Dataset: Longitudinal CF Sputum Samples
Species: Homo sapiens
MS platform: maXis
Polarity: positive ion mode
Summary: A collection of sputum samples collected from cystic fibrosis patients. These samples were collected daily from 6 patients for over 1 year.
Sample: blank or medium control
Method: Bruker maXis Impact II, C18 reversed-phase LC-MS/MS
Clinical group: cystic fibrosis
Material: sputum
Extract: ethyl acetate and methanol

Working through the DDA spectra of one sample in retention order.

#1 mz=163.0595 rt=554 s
- Dominant [above 30% of base peak]: 117.0540 [C5H9O3+]	163.0597 [C6H11O5+ (precursor)]	127.0380 [C6H7O3+]
- Intermediate [10-30%]: 145.0485 [C6H9O4+]	99.0418	85.0287 [C4H5O2+]	97.0265	135.0656 [C5H11O4+]
- Minor [below 10%]: 83.0497 [C5H7O+]	115.0382 [C5H7O3+]	133.0550	83.0158	83.0660	91.0383	136.0643	100.0452	103.0336	148.0836	101.9580
Ion formula C6H11O5+; adduct and structure open.

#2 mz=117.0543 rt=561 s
- Dominant [above 30% of base peak]: 117.0550 [C5H9O3+ (precursor)]
- Intermediate [10-30%]: 99.0436 [C5H7O2+]	106.0340
- Minor [below 10%]: 93.9574
C5H9O3+; most likely C5H8O3 as [M+H]+. No structure assigned.
Chance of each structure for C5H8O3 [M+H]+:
  Levulinic acid, CC(=O)CCC(=O)O: 26%
  other: 74%

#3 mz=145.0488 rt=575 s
- Dominant [above 30% of base peak]: 145.0478 [C6H9O4+ (precursor)]	127.0378 [C6H7O3+]	99.0444 [C5H7O2+]	121.9647	85.0294 [C4H5O2+]
- Intermediate [10-30%]: 84.9588
- Minor [below 10%]: 97.0259	100.0468	101.0239 [C4H5O3+]	117.0492	83.0402	109.0272 [C6H5O2+]	125.9865
Ion formula C6H9O4+; adduct and structure open.

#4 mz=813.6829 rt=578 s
- Dominant [above 30% of base peak]: 184.0730 [C5H15NO4P+]
- Intermediate [10-30%]: 813.6749 [C47H94N2O6P+ (precursor)]
- Minor [below 10%]: 207.9989 [C5H7NO6P+]	125.0013	138.0551 [C7H8NO2+]	204.0852	185.0729	627.5365	810.6155	630.5338	184.0318	807.2935	811.0706	292.1157	339.2866	366.1586	633.5149	811.6513	629.5668	496.2589	308.3093	155.1038
[M+H]+ of SM 42:2;O2, C47H93N2O6P (rule-based lipid annotation).

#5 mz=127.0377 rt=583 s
- Dominant [above 30% of base peak]: 127.0376 [C6H7O3+ (precursor)]
- Intermediate [10-30%]: 99.0432 [C5H7O2+]	109.0271 [C6H5O2+]	84.9608
- Minor [below 10%]: 102.9701	109.0671	81.0356	83.0487 [C5H7O+]	97.0269 [C5H5O2+]	118.9689	99.1264
Ion formula C6H7O3+; adduct and structure open.

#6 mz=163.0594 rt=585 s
- Dominant [above 30% of base peak]: 117.0540 [C5H9O3+]	163.0593 [C6H11O5+ (precursor)]
- Intermediate [10-30%]: 127.0371	99.0424 [C5H7O2+]	85.0267 [C4H5O2+]	145.0476	115.0414
- Minor [below 10%]: 83.0476 [C5H7O+]	97.0295 [C5H5O2+]	81.0322 [C5H5O+]	135.0643 [C5H11O4+]	98.0331	91.0394	100.0438	128.0197	99.0257	122.9841	116.0341
Ion formula C6H11O5+; adduct and structure open.

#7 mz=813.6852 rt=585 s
- Dominant [above 30% of base peak]: 184.0729 [C5H15NO4P+]
- Intermediate [10-30%]: 813.6782 [C47H94N2O6P+ (precursor)]	207.9979
- Minor [below 10%]: 185.0747	811.6716	629.5417	124.9973 [C4HN2O3+]	605.5521	186.0807	631.6132	810.6036	671.6341	673.6668	168.0641	811.5093	274.0912	264.2740	629.5937	474.3520	811.1202	267.2799	347.2421
SM 42:2;O2, C47H93N2O6P, [M+H]+; sphingomyelin by its class-specific fragments.

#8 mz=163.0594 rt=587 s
- Dominant [above 30% of base peak]: 117.0540 [C5H9O3+]	163.0589 [C6H11O5+ (precursor)]	99.0424 [C5H7O2+]
- Intermediate [10-30%]: 127.0387 [C6H7O3+]	85.0252	75.0436 [C3H7O2+]	87.0441 [C4H7O2+]	115.0362	145.0499 [C6H9O4+]
- Minor [below 10%]: 97.0266	140.0320	135.0717	81.0318 [C5H5O+]	84.9602	101.0221 [C4H5O3+]	91.0374 [C3H7O3+]	101.0626	83.0112 [C4H3O2+]	84.0458	123.0639	105.0331	118.0396
Ion formula C6H11O5+; adduct and structure open.

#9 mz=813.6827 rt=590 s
- Dominant [above 30% of base peak]: 184.0734 [C5H15NO4P+]	813.6877 [C47H94N2O6P+ (precursor)]
- Intermediate [10-30%]: 811.5914
- Minor [below 10%]: 811.6700	207.9968	810.5850	124.9989	175.1333 [C9H19O3+]	811.0941	525.5048	274.0951	629.5458	204.0883	179.0332	366.1343	633.5140	292.1000	393.4531	138.0462	627.5312	811.5103	185.0624
sphingomyelin; SM 42:2;O2; C47H93N2O6P; [M+H]+.

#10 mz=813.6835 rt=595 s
- Dominant [above 30% of base peak]: 184.0733 [C5H15NO4P+]
- Intermediate [10-30%]: 813.6818 [C47H94N2O6P+ (precursor)]
- Minor [below 10%]: 124.9983	810.6201	207.9968	186.0775	629.5464	185.0753	811.6668	627.5316	308.2912	811.1403	186.9953	669.6341	811.5128	628.6041	628.5382	631.5695	811.8726	811.0660	138.0523
Fragments are those of a sphingomyelin. Mass fits SM 42:2;O2, C47H93N2O6P, as [M+H]+.

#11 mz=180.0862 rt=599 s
- Dominant [above 30% of base peak]: 163.0610 [C6H11O5+]	180.0871 [C6H14NO5+ (precursor)]	145.0488 [C6H9O4+]
- Intermediate [10-30%]: 162.0771 [C6H12NO4+]	127.0357	85.0273 [C4H5O2+]	117.0541 [C5H9O3+]	163.0410	123.0789
- Minor [below 10%]: 99.0476	117.0351	145.0191	164.0645	159.0745
C6H14NO5+; most likely C6H10O5 as [M+NH4]+. No structure assigned.
Chance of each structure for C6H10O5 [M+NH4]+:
  Meglutol, CC(O)(CC(=O)O)CC(=O)O: 10%
  1,6-anhydro-b-glucose, OC1C2COC(O2)C(O)C1O: 6%
  other: 84%

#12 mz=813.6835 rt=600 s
- Dominant [above 30% of base peak]: 184.0727 [C5H15NO4P+]
- Intermediate [10-30%]: 813.6868 [C47H94N2O6P+ (precursor)]
- Minor [below 10%]: 185.0765	811.6142	629.5462	810.5683	274.0920	811.6539	125.0014	117.0900	264.2666	630.5591	673.6600	366.1430	810.5215	811.1041	628.5186	474.3740	633.4711	186.0808	339.2996	168.0633
Level 3: SM 42:2;O2 | C47H93N2O6P | [M+H]+. Only the total of carbons and double bonds is known.

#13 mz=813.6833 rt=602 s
- Dominant [above 30% of base peak]: 184.0736
- Intermediate [10-30%]: 813.6870 [C47H94N2O6P+ (precursor)]
- Minor [below 10%]: 207.9994 [C5H7NO6P+]	810.6067	185.0758	124.9992	627.5322	674.6548 [C41H89NO3P+]	811.6438	292.1104	204.0856	605.5645	631.5671	673.6499	264.2711	274.0941	633.4952	366.1010	606.5598	121.0183	275.0984	641.0353
sphingomyelin; SM 42:2;O2; C47H93N2O6P; [M+H]+.

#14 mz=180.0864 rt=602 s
- Dominant [above 30% of base peak]: 163.0585 [C6H11O5+]	180.0876 [C6H14NO5+ (precursor)]	127.0372 [C6H7O3+]	117.0542 [C5H9O3+]
- Intermediate [10-30%]: 85.0286 [C4H5O2+]	162.0831	99.0511	123.0820	145.0500 [C6H9O4+]	158.9659
- Minor [below 10%]: 97.0269 [C5H5O2+]	112.0742	109.0445	120.0810	138.0837	91.0392 [C3H7O3+]	100.0443	138.0641	162.7946	129.0463	163.1254	109.0320
Ion formula C6H14NO5+; adduct and structure open.
Chance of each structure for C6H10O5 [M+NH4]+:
  1,6-anhydro-b-glucose, OC1C2COC(O2)C(O)C1O: 10%
  other: 90%

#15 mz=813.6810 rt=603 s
- Dominant [above 30% of base peak]: 184.0732 [C5H15NO4P+]
- Intermediate [10-30%]: 813.6856 [C47H94N2O6P+ (precursor)]	811.6667	185.0760
- Minor [below 10%]: 627.5361	207.9991 [C5H7NO6P+]	629.5638 [C38H78O4P+]	810.5973	673.6384	811.6080	605.5460	124.9978	811.0993	186.0760	671.6433	184.0297	366.1382	204.0954	633.5952	632.4796	138.0529	247.2338
Lipid: SM 42:2;O2 (C47H93N2O6P, [M+H]+).

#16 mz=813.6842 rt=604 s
- Dominant [above 30% of base peak]: 184.0723 [C5H15NO4P+]	813.6855 [C47H94N2O6P+ (precursor)]
- Intermediate [10-30%]: 810.6010
- Minor [below 10%]: 207.9947	185.0749	811.1142	629.5487	811.6050	627.5233	811.6591	264.2665 [C18H34N+]	631.5697	673.6425	274.0966	605.5559	138.0500	299.7257	186.0792	184.0318	95.0845	184.0144	168.0614
Lipid: SM 42:2;O2 (C47H93N2O6P, [M+H]+).

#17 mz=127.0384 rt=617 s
- Dominant [above 30% of base peak]: 127.0377 [C6H7O3+ (precursor)]	99.0437 [C5H7O2+]
- Intermediate [10-30%]: 81.0335 [C5H5O+]
- Minor [below 10%]: 112.0226	97.0261
Ion formula C6H7O3+; adduct and structure open.

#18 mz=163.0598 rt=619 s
- Dominant [above 30% of base peak]: 117.0544 [C5H9O3+]	99.0445 [C5H7O2+]	163.0587 [C6H11O5+ (precursor)]	145.0447
- Intermediate [10-30%]: 127.0383 [C6H7O3+]	128.0413
- Minor [below 10%]: 117.9576	118.0553	87.0446 [C4H7O2+]	109.0251	83.0476 [C5H7O+]	101.0240 [C4H5O3+]	85.0302	145.9496	115.0417
Ion formula C6H11O5+; adduct and structure open.

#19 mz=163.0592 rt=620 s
- Dominant [above 30% of base peak]: 117.0533 [C5H9O3+]	99.0454	127.0393 [C6H7O3+]	85.0269 [C4H5O2+]
- Intermediate [10-30%]: 163.0582 [C6H11O5+ (precursor)]	83.0491 [C5H7O+]	101.0234 [C4H5O3+]	87.0428 [C4H7O2+]	109.0274 [C6H5O2+]
- Minor [below 10%]: 145.0426	116.0418	110.0301	91.0450	97.0293 [C5H5O2+]	136.0674	146.0538	84.0561	115.0377	81.0234
Ion formula C6H11O5+; adduct and structure open.

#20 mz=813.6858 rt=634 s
- Dominant [above 30% of base peak]: 184.0731 [C5H15NO4P+]
- Intermediate [10-30%]: 813.6835 [C47H94N2O6P+ (precursor)]	185.0754
- Minor [below 10%]: 811.6711	124.9983	208.0003 [C5H7NO6P+]	366.1354	811.6230	264.2697	86.0965	629.5317	631.5602	810.6265	204.0866	627.5334	341.2987	671.6444
SM 42:2;O2, C47H93N2O6P, [M+H]+; sphingomyelin by its class-specific fragments.

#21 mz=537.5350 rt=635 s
- Dominant [above 30% of base peak]: 282.2792 [C18H36NO+]	537.5362 [C34H69N2O2+ (precursor)]	299.3078
- Intermediate [10-30%]: 283.2849	281.2947 [C18H37N2+]
- Minor [below 10%]: 284.2941 [C18H38NO+]	534.5046	256.2674	535.5067	300.3124	311.2915	257.2594	254.2467	327.2172	255.2523	520.5145	133.0733
C34H69N2O2+; most likely C34H68N2O2 as [M+H]+. No structure assigned.
Chance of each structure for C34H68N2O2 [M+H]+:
  N-[2-(hexadecanoylamino)ethyl]hexadecanamide, CCCCCCCCCCCCCCCC(=O)NCCNC(=O)CCCCCCCCCCCCCCC: 38%
  other: 62%

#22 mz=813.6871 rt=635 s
- Dominant [above 30% of base peak]: 184.0733 [C5H15NO4P+]
- Intermediate [10-30%]: 813.6821 [C47H94N2O6P+ (precursor)]
- Minor [below 10%]: 811.6570	810.6025	810.5352	117.0900	629.5560	811.1138	207.9999	185.0751	274.0900	605.5477	811.5961	633.5036	264.2639	341.3031	366.1451	108.0851
Level 3: SM 42:2;O2 | C47H93N2O6P | [M+H]+.

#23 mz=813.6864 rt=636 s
- Dominant [above 30% of base peak]: 184.0729 [C5H15NO4P+]	813.6864 [C47H94N2O6P+ (precursor)]
- Minor [below 10%]: 811.6031	185.0766	811.6660	811.1063	810.5991	274.0902	207.9973	627.5273	631.5653	628.5242	186.0760	366.1436	811.5613	629.5497
Lipid: SM 42:2;O2 (C47H93N2O6P, [M+H]+). Only the total of carbons and double bonds is known.

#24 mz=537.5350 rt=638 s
- Dominant [above 30% of base peak]: 537.5364 [C34H69N2O2+ (precursor)]	282.2798 [C18H36NO+]
- Intermediate [10-30%]: 299.3062 [C18H39N2O+]	281.2959 [C18H37N2+]	283.2837	534.5104
- Minor [below 10%]: 311.2945 [C20H39O2+]	256.2583	535.4908	284.2984	254.2505	173.0679	300.3083	520.5181	362.3438	353.2632	175.1297	535.9581	361.2346	310.3218	459.2856	507.8501
C34H69N2O2+; most likely C34H68N2O2 as [M+H]+. No structure assigned.
Chance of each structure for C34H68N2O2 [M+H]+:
  N-[2-(hexadecanoylamino)ethyl]hexadecanamide, CCCCCCCCCCCCCCCC(=O)NCCNC(=O)CCCCCCCCCCCCCCC: 38%
  other: 62%

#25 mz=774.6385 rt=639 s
- Dominant [above 30% of base peak]: 184.0728 [C5H15NO4P+]
- Intermediate [10-30%]: 774.6381 [C44H89NO7P+ (precursor)]	772.6157
- Minor [below 10%]: 185.0748	628.5131	117.0907 [C6H13O2+]	233.1720	771.5517	328.7522	633.5789	86.0963	340.2940	591.4614	632.5640	631.5596	407.3125	339.2799	634.5767	339.3098	124.9869	629.5530	100.0787
ether phosphatidylcholine; PC O-36:1; C44H88NO7P; [M+H]+.
